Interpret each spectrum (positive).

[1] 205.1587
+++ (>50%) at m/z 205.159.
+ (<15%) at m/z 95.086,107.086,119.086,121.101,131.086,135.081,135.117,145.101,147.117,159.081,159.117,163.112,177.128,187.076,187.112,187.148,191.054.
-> Ion formula C14H21O+; adduct and structure open. Retention time: 911 s.
Peaks:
- 205.159 C14H21O+ precursor
- 187.148 C14H19+ (H2O lost)
- 177.128 C12H17O+ (C2H4 lost)
- 163.112 C11H15O+ (C3H6 lost)
- 159.117 C12H15+ (C2H6O lost)
- 147.117 C11H15+ (C3H6O lost)
- 145.101 C11H13+ (C3H8O lost)
- 135.117 C10H15+ (C4H6O lost)
- 135.081 C9H11O+ (C5H10 lost)
- 131.086 C10H11+ (C4H10O lost)
- 121.101 C9H13+ (C5H8O lost)
- 119.086 C9H11+ (C5H10O lost)
- 107.086 C8H11+ (C6H10O lost)
- 95.086 C7H11+ (C7H10O lost)

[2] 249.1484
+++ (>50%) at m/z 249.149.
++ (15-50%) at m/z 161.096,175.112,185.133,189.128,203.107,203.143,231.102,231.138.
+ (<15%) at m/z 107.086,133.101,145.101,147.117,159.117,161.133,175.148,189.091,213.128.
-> C15H21O3+; most likely C15H20O3 as [M+H]+. No structure assigned. Class: Prenol lipids. Retention time: 912 s.
Peaks:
- 249.149 C15H21O3+ precursor
- 231.138 C15H19O2+ (H2O lost)
- 213.128 C15H17O+ (2 H2O lost)
- 203.143 C14H19O+ (CH2O2 lost)
- 203.107 C13H15O2+ (C2H6O lost)
- 189.128 C13H17O+ (C2H4O2 lost)
- 189.091 C12H13O2+ (C3H8O lost)
- 185.133 C14H17+ (CH2O2 + H2O lost)
- 175.148 C13H19+ (C2H2O3 lost)
- 175.112 C12H15O+ (C3H6O2 lost)
- 161.133 C12H17+ (C3H4O3 lost)
- 161.096 C11H13O+ (C4H8O2 lost)
- 159.117 C12H15+ (C3H6O3 lost)
- 147.117 C11H15+ (C4H6O3 lost)
- 145.101 C11H13+ (C4H8O3 lost)
- 133.101 C10H13+ (C5H8O3 lost)
- 107.086 C8H11+ (C7H10O3 lost)

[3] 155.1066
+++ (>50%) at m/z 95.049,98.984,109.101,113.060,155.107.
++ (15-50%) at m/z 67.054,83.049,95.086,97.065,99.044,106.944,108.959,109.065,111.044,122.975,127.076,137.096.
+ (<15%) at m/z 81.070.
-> C9H15O2+; most likely C9H14O2 as [M+H]+. No structure assigned. Retention time: 913 s.
Peaks:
- 155.107 C9H15O2+ precursor
- 137.096 C9H13O+ (H2O lost)
- 127.076 C7H11O2+ (C2H4 lost)
- 113.060 C6H9O2+ (C3H6 lost)
- 111.044 C6H7O2+ (C3H8 lost)
- 109.101 C8H13+ (CH2O2 lost)
- 109.065 C7H9O+ (C2H6O lost)
- 99.044 C5H7O2+ (C4H8 lost)
- 97.065 C6H9O+ (C3H6O lost)
- 95.086 C7H11+ (C2H4O2 lost)
- 95.049 C6H7O+ (C3H8O lost)
- 83.049 C5H7O+ (C4H8O lost)
- 81.070 C6H9+ (C3H6O2 lost)
- 67.054 C5H7+ (C4H8O2 lost)

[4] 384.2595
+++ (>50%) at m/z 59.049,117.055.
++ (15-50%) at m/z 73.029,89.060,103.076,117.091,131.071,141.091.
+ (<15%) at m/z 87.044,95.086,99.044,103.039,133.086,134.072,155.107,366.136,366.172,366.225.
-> C17H38NO8+; most likely C17H34O8 as [M+NH4]+. No structure assigned. Retention time: 915 s.
Peaks:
- 155.107 C9H15O2+
- 141.091 C8H13O2+
- 133.086 C6H13O3+
- 131.071 C6H11O3+
- 117.091 C6H13O2+
- 117.055 C5H9O3+
- 103.076 C5H11O2+
- 103.039 C4H7O3+
- 99.044 C5H7O2+
- 95.086 C7H11+
- 89.060 C4H9O2+
- 87.044 C4H7O2+
- 73.029 C3H5O2+
- 59.049 C3H7O+

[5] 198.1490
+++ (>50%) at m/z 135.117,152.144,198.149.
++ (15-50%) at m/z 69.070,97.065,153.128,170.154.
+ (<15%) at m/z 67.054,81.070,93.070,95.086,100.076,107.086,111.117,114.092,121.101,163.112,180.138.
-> Ion formula C11H20NO2+; adduct and structure open. Retention time: 916 s.
Peaks:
- 198.149 C11H20NO2+ precursor
- 180.138 C11H18NO+ (H2O lost)
- 170.154 C10H20NO+ (CO lost)
- 163.112 C11H15O+ (H2O + NH3 lost)
- 153.128 C10H17O+ (CH3NO lost)
- 152.144 C10H18N+ (CH2O2 lost)
- 135.117 C10H15+ (CH5NO2 lost)
- 121.101 C9H13+ (C2H7NO2 lost)
- 114.092 C6H12NO+ (C5H8O lost)
- 111.117 C8H15+ (C3H5NO2 lost)
- 107.086 C8H11+ (C3H9NO2 lost)
- 100.076 C5H10NO+ (C6H10O lost)
- 97.065 C6H9O+ (C5H11NO lost)
- 95.086 C7H11+ (C4H9NO2 lost)
- 93.070 C7H9+ (C4H11NO2 lost)
- 81.070 C6H9+ (C5H11NO2 lost)
- 69.070 C5H9+ (C6H11NO2 lost)
- 67.054 C5H7+ (C6H13NO2 lost)

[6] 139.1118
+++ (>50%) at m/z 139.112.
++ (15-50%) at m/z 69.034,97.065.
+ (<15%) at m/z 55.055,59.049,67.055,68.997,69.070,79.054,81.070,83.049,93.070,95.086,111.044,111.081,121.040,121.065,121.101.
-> Ion formula C9H15O+; adduct and structure open. Retention time: 917 s.
Peaks:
- 139.112 C9H15O+ precursor
- 121.101 C9H13+ (H2O lost)
- 111.081 C7H11O+ (C2H4 lost)
- 97.065 C6H9O+ (C3H6 lost)
- 95.086 C7H11+ (C2H4O lost)
- 93.070 C7H9+ (C2H6O lost)
- 83.049 C5H7O+ (C4H8 lost)
- 81.070 C6H9+ (C3H6O lost)
- 79.054 C6H7+ (C3H8O lost)
- 69.070 C5H9+ (C4H6O lost)
- 69.034 C4H5O+ (C5H10 lost)
- 67.055 C5H7+ (C4H8O lost)
- 59.049 C3H7O+ (C6H8 lost)
- 55.055 C4H7+ (C5H8O lost)

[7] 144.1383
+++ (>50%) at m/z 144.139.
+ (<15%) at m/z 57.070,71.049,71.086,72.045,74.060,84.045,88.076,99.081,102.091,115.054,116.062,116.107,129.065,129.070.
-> C8H18NO+; most likely C8H17NO as [M+H]+. No structure assigned. Retention time: 921 s.
Peaks:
- 144.139 C8H18NO+ precursor
- 116.107 C6H14NO+ (C2H4 lost)
- 102.091 C5H12NO+ (C3H6 lost)
- 99.081 C6H11O+ (C2H7N lost)
- 88.076 C4H10NO+ (C4H8 lost)
- 74.060 C3H8NO+ (C5H10 lost)
- 72.045 C3H6NO+ (C5H12 lost)
- 71.086 C5H11+ (C3H7NO lost)
- 71.049 C4H7O+ (C4H11N lost)
- 57.070 C4H9+ (C4H9NO lost)
Ranked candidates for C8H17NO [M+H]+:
- Octanamide, CCCCCCCC(N)=O, p=0.37
- other, p=0.63

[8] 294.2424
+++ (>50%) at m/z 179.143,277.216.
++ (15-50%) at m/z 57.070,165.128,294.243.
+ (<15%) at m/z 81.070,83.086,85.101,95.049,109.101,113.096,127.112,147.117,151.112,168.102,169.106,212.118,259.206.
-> Ion formula C18H32NO2+; adduct and structure open. Retention time: 922 s.
Peaks:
- 294.243 C18H32NO2+ precursor
- 277.216 C18H29O2+ (NH3 lost)
- 259.206 C18H27O+ (H2O + NH3 lost)
- 179.143 C12H19O+ (C6H13NO lost)
- 168.102 C9H14NO2+ (C9H18 lost)
- 165.128 C11H17O+ (C7H15NO lost)
- 151.112 C10H15O+ (C8H17NO lost)
- 147.117 C11H15+ (C7H17NO2 lost)
- 127.112 C8H15O+ (C10H17NO lost)
- 113.096 C7H13O+ (C11H19NO lost)
- 109.101 C8H13+ (C10H19NO2 lost)
- 95.049 C6H7O+ (C12H25NO lost)
- 85.101 C6H13+
- 83.086 C6H11+
- 81.070 C6H9+
- 57.070 C4H9+

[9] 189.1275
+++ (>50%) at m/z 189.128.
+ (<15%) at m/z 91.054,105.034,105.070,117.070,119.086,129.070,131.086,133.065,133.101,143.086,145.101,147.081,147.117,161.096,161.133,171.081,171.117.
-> Ion formula C13H17O+; adduct and structure open. Retention time: 925 s.
Peaks:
- 189.128 C13H17O+ precursor
- 171.117 C13H15+ (H2O lost)
- 161.133 C12H17+ (CO lost)
- 161.096 C11H13O+ (C2H4 lost)
- 147.117 C11H15+ (C2H2O lost)
- 147.081 C10H11O+ (C3H6 lost)
- 145.101 C11H13+ (C2H4O lost)
- 143.086 C11H11+ (C2H6O lost)
- 133.101 C10H13+ (C3H4O lost)
- 133.065 C9H9O+ (C4H8 lost)
- 131.086 C10H11+ (C3H6O lost)
- 129.070 C10H9+ (C3H8O lost)
- 119.086 C9H11+ (C4H6O lost)
- 117.070 C9H9+ (C4H8O lost)
- 105.070 C8H9+ (C5H8O lost)
- 105.034 C7H5O+ (C6H12 lost)
- 91.054 C7H7+ (C6H10O lost)

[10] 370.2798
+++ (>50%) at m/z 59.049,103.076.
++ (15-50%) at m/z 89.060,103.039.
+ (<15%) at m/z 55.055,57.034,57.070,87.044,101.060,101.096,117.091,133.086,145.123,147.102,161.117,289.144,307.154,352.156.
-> C17H40NO7+; most likely C17H36O7 as [M+NH4]+. No structure assigned. Class: Organooxygen compounds. Retention time: 925 s.
Peaks:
- 161.117 C8H17O3+
- 147.102 C7H15O3+
- 145.123 C8H17O2+
- 117.091 C6H13O2+
- 103.076 C5H11O2+
- 103.039 C4H7O3+
- 101.096 C6H13O+
- 89.060 C4H9O2+
- 59.049 C3H7O+
Ranked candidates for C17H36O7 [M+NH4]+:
- CC(O)COC(C)COC(C)COC(C)COC(C)COCCO (in silico), p=0.10
- CC(CO)OCC(C)OCC(C)OCC(C)OCC(C)OCCO (in silico), p=0.03
- other, p=0.87

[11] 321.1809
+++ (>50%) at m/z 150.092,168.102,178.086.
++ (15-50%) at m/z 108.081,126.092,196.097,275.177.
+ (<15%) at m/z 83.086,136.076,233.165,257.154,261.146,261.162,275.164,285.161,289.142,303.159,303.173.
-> C17H25N2O4+; most likely C17H24N2O4 as [M+H]+. No structure assigned. Retention time: 926 s.
Peaks:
- 285.161 C17H21N2O2+ (2 H2O lost)
- 275.177 C16H23N2O2+ (CH2O2 lost)
- 233.165 C14H21N2O+ (C3H4O3 lost)
- 196.097 C10H14NO3+ (C7H11NO lost)
- 178.086 C10H12NO2+ (C7H13NO2 lost)
- 168.102 C9H14NO2+ (C8H11NO2 lost)
- 150.092 C9H12NO+ (C8H13NO3 lost)
- 136.076 C8H10NO+ (C9H15NO3 lost)
- 126.092 C7H12NO+ (C10H13NO3 lost)
- 108.081 C7H10N+
- 83.086 C6H11+

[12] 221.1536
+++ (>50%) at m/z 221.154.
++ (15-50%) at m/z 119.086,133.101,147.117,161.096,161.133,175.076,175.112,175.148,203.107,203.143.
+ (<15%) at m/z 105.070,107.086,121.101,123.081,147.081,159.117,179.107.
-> Ion formula C14H21O2+; adduct and structure open. Retention time: 926 s.
Peaks:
- 221.154 C14H21O2+ precursor
- 203.143 C14H19O+ (H2O lost)
- 179.107 C11H15O2+ (C3H6 lost)
- 175.148 C13H19+ (CH2O2 lost)
- 175.112 C12H15O+ (C2H6O lost)
- 161.133 C12H17+ (C2H4O2 lost)
- 161.096 C11H13O+ (C3H8O lost)
- 159.117 C12H15+ (C2H6O2 lost)
- 147.117 C11H15+ (C3H6O2 lost)
- 147.081 C10H11O+ (C4H10O lost)
- 133.101 C10H13+ (C4H8O2 lost)
- 123.081 C8H11O+ (C6H10O lost)
- 121.101 C9H13+ (C5H8O2 lost)
- 119.086 C9H11+ (C5H10O2 lost)
- 107.086 C8H11+ (C6H10O2 lost)
- 105.070 C8H9+ (C6H12O2 lost)

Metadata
Instrument: Q Exactive HF
Material: river surface water
Setting: river, Luxembourg monitoring
Extract: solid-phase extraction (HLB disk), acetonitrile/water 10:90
Method: LC-HRMS Q Exactive HF, positive mode
Project: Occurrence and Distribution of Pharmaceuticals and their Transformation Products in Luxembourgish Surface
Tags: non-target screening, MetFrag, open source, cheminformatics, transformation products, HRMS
